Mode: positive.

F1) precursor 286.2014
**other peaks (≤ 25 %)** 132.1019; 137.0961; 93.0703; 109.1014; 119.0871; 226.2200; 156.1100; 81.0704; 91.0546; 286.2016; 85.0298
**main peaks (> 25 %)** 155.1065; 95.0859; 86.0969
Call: Composition C15H28NO4+; not identified further. Class: Carboxylic acids and derivatives. RT = 4.2 min.
Annotated peaks: 286.2016 = C15H28NO4+ (precursor); 155.1065 = C9H15O2+; 137.0961 = C9H13O+; 132.1019 = C6H14NO2+; 109.1014 = C8H13+; 95.0859 = C7H11+; 93.0703 = C7H9+; 91.0546 = C7H7+; 86.0969 = C5H12N+; 81.0704 = C6H9+

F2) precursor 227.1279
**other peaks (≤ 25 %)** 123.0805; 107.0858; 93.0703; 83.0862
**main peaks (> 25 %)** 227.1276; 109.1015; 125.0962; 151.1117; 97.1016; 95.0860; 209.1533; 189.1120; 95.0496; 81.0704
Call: Composition C12H19O4+; not identified further. RT = 4.2 min.
Annotated peaks: 227.1276 = C12H19O4+ (precursor); 189.1120 = C9H17O4+ loss of C3H2; 151.1117 = C10H15O+ loss of C2H4O3; 125.0962 = C8H13O+; 123.0805 = C8H11O+; 109.1015 = C8H13+; 107.0858 = C8H11+; 97.1016 = C7H13+; 95.0860 = C7H11+; 95.0496 = C6H7O+; 93.0703 = C7H9+; 83.0862 = C6H11+; 81.0704 = C6H9+

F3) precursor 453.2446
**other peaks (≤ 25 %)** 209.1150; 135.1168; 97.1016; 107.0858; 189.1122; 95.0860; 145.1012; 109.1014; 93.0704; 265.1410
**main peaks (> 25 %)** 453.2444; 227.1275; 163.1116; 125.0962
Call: Composition C22H38NaO8+; not identified further. Another ion of the same compound would help confirm this. RT = 4.4 min.
Annotated peaks: 453.2444 = C22H38NaO8+ (precursor); 265.1410 = C13H22NaO4+; 227.1275 = C12H19O4+; 209.1150 = C10H18NaO3+; 189.1122 = C9H17O4+; 163.1116 = C11H15O+; 145.1012 = C11H13+; 135.1168 = C10H15+; 125.0962 = C8H13O+; 109.1014 = C8H13+; 107.0858 = C8H11+; 97.1016 = C7H13+; 95.0860 = C7H11+; 93.0704 = C7H9+

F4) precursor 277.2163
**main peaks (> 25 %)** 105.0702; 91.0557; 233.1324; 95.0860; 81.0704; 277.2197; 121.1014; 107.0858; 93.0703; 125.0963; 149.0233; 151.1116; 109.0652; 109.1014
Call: Composition C18H29O2+; not identified further. RT = 4.4 min.
Annotated peaks: 277.2197 = C18H29O2+ (precursor); 151.1116 = C10H15O+; 125.0963 = C8H13O+; 121.1014 = C9H13+; 109.1014 = C8H13+; 109.0652 = C7H9O+; 107.0858 = C8H11+; 105.0702 = C8H9+; 95.0860 = C7H11+; 93.0703 = C7H9+; 81.0704 = C6H9+

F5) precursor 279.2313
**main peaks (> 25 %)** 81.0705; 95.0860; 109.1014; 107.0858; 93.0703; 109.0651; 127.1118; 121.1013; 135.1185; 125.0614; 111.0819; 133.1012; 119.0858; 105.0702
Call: Composition C18H31O2+; not identified further. RT = 4.6 min.
Annotated peaks: 133.1012 = C10H13+; 127.1118 = C8H15O+; 121.1013 = C9H13+; 119.0858 = C9H11+; 109.1014 = C8H13+; 109.0651 = C7H9O+; 107.0858 = C8H11+; 105.0702 = C8H9+; 95.0860 = C7H11+; 93.0703 = C7H9+; 81.0705 = C6H9+

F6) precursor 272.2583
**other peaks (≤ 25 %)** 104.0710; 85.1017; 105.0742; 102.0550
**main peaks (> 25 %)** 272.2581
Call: Composition C16H34NO2+; not identified further. RT = 4.6 min.
Structure candidates for C16H33NO2 [M+H]+, most likely first: 2-(Dodecyldimethylammonio)acetate, CCCCCCCCCCCC[N+](C)(C)CC(=O)[O-] 30%; not listed 70%
Annotated peaks: 272.2581 = C16H34NO2+ (precursor); 104.0710 = C4H10NO2+; 85.1017 = C6H13+

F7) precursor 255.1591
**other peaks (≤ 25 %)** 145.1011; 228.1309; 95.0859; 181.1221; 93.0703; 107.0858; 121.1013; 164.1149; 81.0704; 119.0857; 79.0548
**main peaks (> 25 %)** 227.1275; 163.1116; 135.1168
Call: Ion C14H23O4+, likely [M+H]+ of C14H22O4; structure open. RT = 4.7 min.
Annotated peaks: 227.1275 = C12H19O4+ loss of C2H4; 181.1221 = C11H17O2+ loss of C3H6O2; 163.1116 = C11H15O+ loss of C3H8O3; 145.1011 = C11H13+; 135.1168 = C10H15+; 121.1013 = C9H13+; 119.0857 = C9H11+; 107.0858 = C8H11+; 95.0859 = C7H11+; 93.0703 = C7H9+; 81.0704 = C6H9+; 79.0548 = C6H7+

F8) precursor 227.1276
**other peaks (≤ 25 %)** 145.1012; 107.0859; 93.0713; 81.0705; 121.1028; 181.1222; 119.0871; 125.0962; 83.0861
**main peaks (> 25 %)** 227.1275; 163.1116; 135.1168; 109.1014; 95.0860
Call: Composition C12H19O4+; not identified further. May be an in-source fragment of F7. RT = 4.7 min.
Annotated peaks: 227.1275 = C12H19O4+ (precursor); 181.1222 = C11H17O2+ loss of CH2O2; 163.1116 = C11H15O+ loss of CH2O2 + H2O; 145.1012 = C11H13+ loss of CH6O4; 135.1168 = C10H15+ loss of C2H4O4; 125.0962 = C8H13O+; 109.1014 = C8H13+; 107.0859 = C8H11+; 95.0860 = C7H11+; 83.0861 = C6H11+; 81.0705 = C6H9+

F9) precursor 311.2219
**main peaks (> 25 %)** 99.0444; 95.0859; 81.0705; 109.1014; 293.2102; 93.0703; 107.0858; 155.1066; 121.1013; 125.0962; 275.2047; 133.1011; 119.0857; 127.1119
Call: Composition C18H31O4+; not identified further. RT = 4.7 min.
Structure candidates for C18H30O4 [M+H]+, most likely first: Sterebin A, CC(=O)C=CC1C(C)(O)C(O)C(O)C2C(C)(C)CCCC21C 10%; not listed 90%
Annotated peaks: 155.1066 = C9H15O2+; 133.1011 = C10H13+; 127.1119 = C8H15O+; 125.0962 = C8H13O+; 121.1013 = C9H13+; 119.0857 = C9H11+; 109.1014 = C8H13+; 107.0858 = C8H11+; 99.0444 = C5H7O2+; 95.0859 = C7H11+; 93.0703 = C7H9+; 81.0705 = C6H9+

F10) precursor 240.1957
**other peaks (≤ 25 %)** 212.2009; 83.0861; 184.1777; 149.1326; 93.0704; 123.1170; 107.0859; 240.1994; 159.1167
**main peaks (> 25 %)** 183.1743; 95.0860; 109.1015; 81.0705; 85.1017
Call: Composition C14H26NO2+; not identified further. RT = 4.8 min.
Annotated peaks: 212.2009 = C13H26NO+ loss of CO; 183.1743 = C12H23O+ loss of C2H3NO; 159.1167 = C12H15+ loss of C2H11NO2; 149.1326 = C11H17+ loss of C3H9NO2; 123.1170 = C9H15+; 109.1015 = C8H13+; 107.0859 = C8H11+; 95.0860 = C7H11+; 93.0704 = C7H9+; 85.1017 = C6H13+; 83.0861 = C6H11+; 81.0705 = C6H9+

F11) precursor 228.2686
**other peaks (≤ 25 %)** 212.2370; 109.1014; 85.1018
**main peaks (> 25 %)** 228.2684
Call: Composition C15H34N+; not identified further. Class: Organonitrogen compounds. RT = 4.8 min.
Annotated peaks: 228.2684 = C15H34N+ (precursor); 212.2370 = C14H30N+ loss of CH4; 85.1018 = C6H13+

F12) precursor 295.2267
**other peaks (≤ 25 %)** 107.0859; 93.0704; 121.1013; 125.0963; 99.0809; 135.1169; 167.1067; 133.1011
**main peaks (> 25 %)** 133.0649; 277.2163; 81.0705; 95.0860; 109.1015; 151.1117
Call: Ion C18H31O3+, likely [M+H]+ of C18H30O3; structure open. RT = 4.8 min.
Annotated peaks: 277.2163 = C18H29O2+ loss of H2O; 167.1067 = C10H15O2+; 151.1117 = C10H15O+; 135.1169 = C10H15+; 133.1011 = C10H13+; 133.0649 = C9H9O+; 125.0963 = C8H13O+; 121.1013 = C9H13+; 109.1015 = C8H13+; 107.0859 = C8H11+; 99.0809 = C6H11O+; 95.0860 = C7H11+; 93.0704 = C7H9+; 81.0705 = C6H9+

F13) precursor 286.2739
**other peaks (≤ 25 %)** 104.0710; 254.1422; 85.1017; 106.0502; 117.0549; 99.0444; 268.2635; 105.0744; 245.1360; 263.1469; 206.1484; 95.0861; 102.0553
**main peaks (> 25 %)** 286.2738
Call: Composition C17H36NO2+; not identified further. RT = 4.8 min.
Annotated peaks: 286.2738 = C17H36NO2+ (precursor); 268.2635 = C17H34NO+ loss of H2O; 104.0710 = C4H10NO2+; 99.0444 = C5H7O2+; 85.1017 = C6H13+

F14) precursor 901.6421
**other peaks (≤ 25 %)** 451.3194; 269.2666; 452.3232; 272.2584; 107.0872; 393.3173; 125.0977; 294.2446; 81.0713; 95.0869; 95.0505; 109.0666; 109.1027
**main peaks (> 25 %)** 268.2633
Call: No confident match or formula. RT = 4.8 min

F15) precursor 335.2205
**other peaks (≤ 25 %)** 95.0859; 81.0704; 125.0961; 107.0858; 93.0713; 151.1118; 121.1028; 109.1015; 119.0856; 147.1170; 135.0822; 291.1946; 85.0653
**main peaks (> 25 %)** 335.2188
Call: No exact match. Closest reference: FA 18:3;O2 ([M+H-H2O]+ 293.2111), shifted by +42.0106 (+C2H2O). That gives C20H31O4+. Treat the relationship as a lead only. RT = 4.9 min.
Annotated peaks: 335.2188 = C20H31O4+ (precursor); 151.1118 = C10H15O+; 147.1170 = C11H15+; 125.0961 = C8H13O+; 119.0856 = C9H11+; 109.1015 = C8H13+; 107.0858 = C8H11+; 95.0859 = C7H11+; 85.0653 = C5H9O+; 81.0704 = C6H9+

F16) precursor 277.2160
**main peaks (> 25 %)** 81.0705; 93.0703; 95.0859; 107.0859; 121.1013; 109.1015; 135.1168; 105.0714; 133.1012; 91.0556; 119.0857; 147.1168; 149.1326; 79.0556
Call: Tentative: FA 18:4 (C18H28O2, [M+H]+). Compound class: fatty acid. RT = 4.9 min.
Annotated peaks: 149.1326 = C11H17+; 147.1168 = C11H15+; 135.1168 = C10H15+; 133.1012 = C10H13+; 121.1013 = C9H13+; 119.0857 = C9H11+; 109.1015 = C8H13+; 107.0859 = C8H11+; 95.0859 = C7H11+; 93.0703 = C7H9+; 81.0705 = C6H9+

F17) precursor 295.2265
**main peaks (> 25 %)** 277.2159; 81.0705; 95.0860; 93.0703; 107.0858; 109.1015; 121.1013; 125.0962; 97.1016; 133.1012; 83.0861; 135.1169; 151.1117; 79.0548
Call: Level 3: C18H30O3 | [M+H]+ | FA 18:3;O or isomer. The places of the oxygens and of any double bond are not determined. (fatty acid). RT = 4.9 min.
Annotated peaks: 277.2159 = C18H29O2+ loss of H2O; 151.1117 = C10H15O+; 135.1169 = C10H15+; 133.1012 = C10H13+; 125.0962 = C8H13O+; 121.1013 = C9H13+; 109.1015 = C8H13+; 107.0858 = C8H11+; 97.1016 = C7H13+; 95.0860 = C7H11+; 93.0703 = C7H9+; 83.0861 = C6H11+; 81.0705 = C6H9+; 79.0548 = C6H7+

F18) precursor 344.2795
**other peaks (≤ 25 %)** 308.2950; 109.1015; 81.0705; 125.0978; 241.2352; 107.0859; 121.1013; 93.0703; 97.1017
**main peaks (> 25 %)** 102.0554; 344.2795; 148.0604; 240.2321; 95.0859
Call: Composition C19H38NO4+; not identified further. Class: Carboxylic acids and derivatives. RT = 5.0 min.
Annotated peaks: 344.2795 = C19H38NO4+ (precursor); 240.2321 = C15H30NO+; 148.0604 = C5H10NO4+; 121.1013 = C9H13+; 109.1015 = C8H13+; 107.0859 = C8H11+; 102.0554 = C4H8NO2+; 97.1017 = C7H13+; 95.0859 = C7H11+; 93.0703 = C7H9+; 81.0705 = C6H9+

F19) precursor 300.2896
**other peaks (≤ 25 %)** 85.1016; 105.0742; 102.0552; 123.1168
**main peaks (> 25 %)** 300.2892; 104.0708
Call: Composition C18H38NO2+; not identified further. Class: Carboxylic acids and derivatives. RT = 5.0 min.
Structure candidates for C18H37NO2 [M+H]+, most likely first: 2-[dimethyl(tetradecyl)azaniumyl]acetate, CCCCCCCCCCCCCC[N+](C)(C)CC(=O)[O-] 30%; not listed 70%
Annotated peaks: 300.2892 = C18H38NO2+ (precursor); 104.0708 = C4H10NO2+; 85.1016 = C6H13+

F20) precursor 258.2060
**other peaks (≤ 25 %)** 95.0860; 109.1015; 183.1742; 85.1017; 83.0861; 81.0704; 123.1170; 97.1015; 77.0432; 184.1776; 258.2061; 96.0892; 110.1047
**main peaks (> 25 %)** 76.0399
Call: C14H27NO3, [M+H]+: N-Lauroylglycine or an isomer (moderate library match). CCCCCCCCCCCC(=O)NCC(=O)O The spectrum does not place double bonds or branches. (Organic acids and derivatives > Carboxylic acids and derivatives). RT = 5.0 min.
Annotated peaks: 258.2061 = C14H28NO3+ (precursor); 183.1742 = C12H23O+ loss of C2H5NO2; 123.1170 = C9H15+; 109.1015 = C8H13+; 97.1015 = C7H13+; 95.0860 = C7H11+; 85.1017 = C6H13+; 83.0861 = C6H11+; 81.0704 = C6H9+; 76.0399 = C2H6NO2+

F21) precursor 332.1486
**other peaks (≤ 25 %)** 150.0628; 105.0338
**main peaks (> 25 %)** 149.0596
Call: Best structure, with high confidence: Diethylene glycol dibenzoate, O=C(OCCOCCOC(=O)c1ccccc1)c1ccccc1 (C18H18O5, [M+NH4]+). Class: Benzene and substituted derivatives. RT = 5.0 min.
Structure candidates for C18H18O5 [M+NH4]+, most likely first: Diethylene glycol dibenzoate, O=C(OCCOCCOC(=O)c1ccccc1)c1ccccc1 97%; not listed 3%
Annotated peaks: 149.0596 = C9H9O2+; 105.0338 = C7H5O+ benzoyl

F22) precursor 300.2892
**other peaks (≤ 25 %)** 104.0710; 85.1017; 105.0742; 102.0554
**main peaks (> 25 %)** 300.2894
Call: Composition C18H38NO2+; not identified further. Class: Carboxylic acids and derivatives. RT = 5.1 min.
Structure candidates for C18H37NO2 [M+H]+, most likely first: 2-[dimethyl(tetradecyl)azaniumyl]acetate, CCCCCCCCCCCCCC[N+](C)(C)CC(=O)[O-] 30%; not listed 70%
Annotated peaks: 300.2894 = C18H38NO2+ (precursor); 104.0710 = C4H10NO2+; 85.1017 = C6H13+

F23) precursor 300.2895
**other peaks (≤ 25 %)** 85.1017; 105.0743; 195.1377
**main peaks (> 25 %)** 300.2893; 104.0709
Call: Composition C18H38NO2+; not identified further. Class: Carboxylic acids and derivatives. RT = 5.2 min.
Structure candidates for C18H37NO2 [M+H]+, most likely first: 2-[dimethyl(tetradecyl)azaniumyl]acetate, CCCCCCCCCCCCCC[N+](C)(C)CC(=O)[O-] 30%; not listed 70%
Annotated peaks: 300.2893 = C18H38NO2+ (precursor); 104.0709 = C4H10NO2+; 85.1017 = C6H13+

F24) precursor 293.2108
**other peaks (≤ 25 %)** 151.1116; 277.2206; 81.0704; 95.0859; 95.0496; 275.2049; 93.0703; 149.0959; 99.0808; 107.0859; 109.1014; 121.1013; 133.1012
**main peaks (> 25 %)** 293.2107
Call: Composition C18H29O3+; not identified further. Class: Fatty Acyls. RT = 5.2 min.
Annotated peaks: 293.2107 = C18H29O3+ (precursor); 151.1116 = C10H15O+; 149.0959 = C10H13O+; 133.1012 = C10H13+; 121.1013 = C9H13+; 109.1014 = C8H13+; 107.0859 = C8H11+; 99.0808 = C6H11O+; 95.0859 = C7H11+; 95.0496 = C6H7O+; 93.0703 = C7H9+; 81.0704 = C6H9+

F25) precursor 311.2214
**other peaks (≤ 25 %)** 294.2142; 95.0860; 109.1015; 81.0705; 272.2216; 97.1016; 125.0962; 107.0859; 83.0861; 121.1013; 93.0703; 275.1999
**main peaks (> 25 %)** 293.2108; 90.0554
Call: Composition C18H31O4+; not identified further. RT = 5.2 min.
Annotated peaks: 293.2108 = C18H29O3+ loss of H2O; 125.0962 = C8H13O+; 121.1013 = C9H13+; 109.1015 = C8H13+; 107.0859 = C8H11+; 97.1016 = C7H13+; 95.0860 = C7H11+; 93.0703 = C7H9+; 83.0861 = C6H11+; 81.0705 = C6H9+

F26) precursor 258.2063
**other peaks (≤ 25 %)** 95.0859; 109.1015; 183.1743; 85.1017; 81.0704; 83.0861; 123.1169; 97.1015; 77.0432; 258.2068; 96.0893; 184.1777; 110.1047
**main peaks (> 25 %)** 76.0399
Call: [M+H]+ of C14H27NO3. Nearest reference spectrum N-Lauroylglycine, CCCCCCCCCCCC(=O)NCC(=O)O; the fit is partial, so an isomer is as likely. Chain isomers are possible. Belongs to Organic acids and derivatives > Carboxylic acids and derivatives. RT = 5.2 min.
Annotated peaks: 258.2068 = C14H28NO3+ (precursor); 183.1743 = C12H23O+ loss of C2H5NO2; 123.1169 = C9H15+; 109.1015 = C8H13+; 97.1015 = C7H13+; 95.0859 = C7H11+; 85.1017 = C6H13+; 83.0861 = C6H11+; 81.0704 = C6H9+; 76.0399 = C2H6NO2+

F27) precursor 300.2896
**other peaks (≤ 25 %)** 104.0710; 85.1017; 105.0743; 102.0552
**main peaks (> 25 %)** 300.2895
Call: Composition C18H38NO2+; not identified further. Class: Carboxylic acids and derivatives. RT = 5.2 min.
Structure candidates for C18H37NO2 [M+H]+, most likely first: 2-[dimethyl(tetradecyl)azaniumyl]acetate, CCCCCCCCCCCCCC[N+](C)(C)CC(=O)[O-] 30%; not listed 70%
Annotated peaks: 300.2895 = C18H38NO2+ (precursor); 104.0710 = C4H10NO2+; 85.1017 = C6H13+

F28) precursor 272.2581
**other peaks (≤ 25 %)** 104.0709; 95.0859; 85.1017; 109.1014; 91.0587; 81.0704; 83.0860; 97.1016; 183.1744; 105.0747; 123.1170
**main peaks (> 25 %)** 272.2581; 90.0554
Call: Composition C16H34NO2+; not identified further. Class: Carboxylic acids and derivatives. RT = 5.3 min.
Annotated peaks: 272.2581 = C16H34NO2+ (precursor); 104.0709 = C4H10NO2+; 95.0859 = C7H11+; 90.0554 = C3H8NO2+; 85.1017 = C6H13+

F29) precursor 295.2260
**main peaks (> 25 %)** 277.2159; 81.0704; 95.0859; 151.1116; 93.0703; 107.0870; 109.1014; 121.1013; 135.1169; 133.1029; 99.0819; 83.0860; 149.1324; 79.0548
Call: Ion C18H31O3+, likely [M+H]+ of C18H30O3; structure open. RT = 5.3 min.
Annotated peaks: 277.2159 = C18H29O2+ loss of H2O; 151.1116 = C10H15O+; 149.1324 = C11H17+; 135.1169 = C10H15+; 121.1013 = C9H13+; 109.1014 = C8H13+; 95.0859 = C7H11+; 93.0703 = C7H9+; 83.0860 = C6H11+; 81.0704 = C6H9+; 79.0548 = C6H7+

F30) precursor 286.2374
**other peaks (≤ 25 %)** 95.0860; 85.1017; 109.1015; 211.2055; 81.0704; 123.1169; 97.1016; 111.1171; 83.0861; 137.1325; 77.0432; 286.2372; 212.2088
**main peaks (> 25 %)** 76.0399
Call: Level 3: C16H31NO3 | [M+H]+ | Gly-C14:0 or isomer | CCCCCCCCCCCCCC(=O)NCC(=O)O Chain, branch and double-bond positions are not determined. (Carboxylic acids and derivatives). RT = 5.3 min.
Annotated peaks: 286.2372 = C16H32NO3+ (precursor); 211.2055 = C14H27O+ loss of C2H5NO2; 137.1325 = C10H17+; 123.1169 = C9H15+; 109.1015 = C8H13+; 97.1016 = C7H13+; 95.0860 = C7H11+; 85.1017 = C6H13+; 81.0704 = C6H9+; 76.0399 = C2H6NO2+

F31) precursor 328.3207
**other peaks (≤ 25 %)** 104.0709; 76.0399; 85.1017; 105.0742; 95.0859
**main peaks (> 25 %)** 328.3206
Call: Composition C20H42NO2+; not identified further. RT = 5.3 min.
Annotated peaks: 328.3206 = C20H42NO2+ (precursor); 104.0709 = C4H10NO2+; 85.1017 = C6H13+; 76.0399 = C2H6NO2+

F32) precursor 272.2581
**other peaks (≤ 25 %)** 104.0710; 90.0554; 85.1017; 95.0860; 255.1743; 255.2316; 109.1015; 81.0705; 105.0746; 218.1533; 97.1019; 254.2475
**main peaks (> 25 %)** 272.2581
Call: Composition C16H34NO2+; not identified further. Class: Carboxylic acids and derivatives. RT = 5.4 min.
Annotated peaks: 272.2581 = C16H34NO2+ (precursor); 255.2316 = C16H31O2+ loss of NH3; 109.1015 = C8H13+; 104.0710 = C4H10NO2+; 95.0860 = C7H11+; 90.0554 = C3H8NO2+; 85.1017 = C6H13+; 81.0705 = C6H9+

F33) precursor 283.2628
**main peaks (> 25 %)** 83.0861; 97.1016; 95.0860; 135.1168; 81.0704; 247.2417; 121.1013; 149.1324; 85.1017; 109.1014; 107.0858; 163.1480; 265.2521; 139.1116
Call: Composition C18H35O2+; not identified further. RT = 5.5 min.
Annotated peaks: 265.2521 = C18H33O+ loss of H2O; 247.2417 = C18H31+ loss of 2 H2O; 149.1324 = C11H17+; 139.1116 = C9H15O+; 135.1168 = C10H15+; 121.1013 = C9H13+; 109.1014 = C8H13+; 107.0858 = C8H11+; 97.1016 = C7H13+; 95.0860 = C7H11+; 85.1017 = C6H13+; 83.0861 = C6H11+; 81.0704 = C6H9+

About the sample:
Listed for the study as a whole: Homo sapiens, environmental samples
Instrument: Orbitrap (Q-Exactive)
Study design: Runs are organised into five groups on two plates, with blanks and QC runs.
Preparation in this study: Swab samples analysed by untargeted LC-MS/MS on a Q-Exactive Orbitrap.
Material: swab
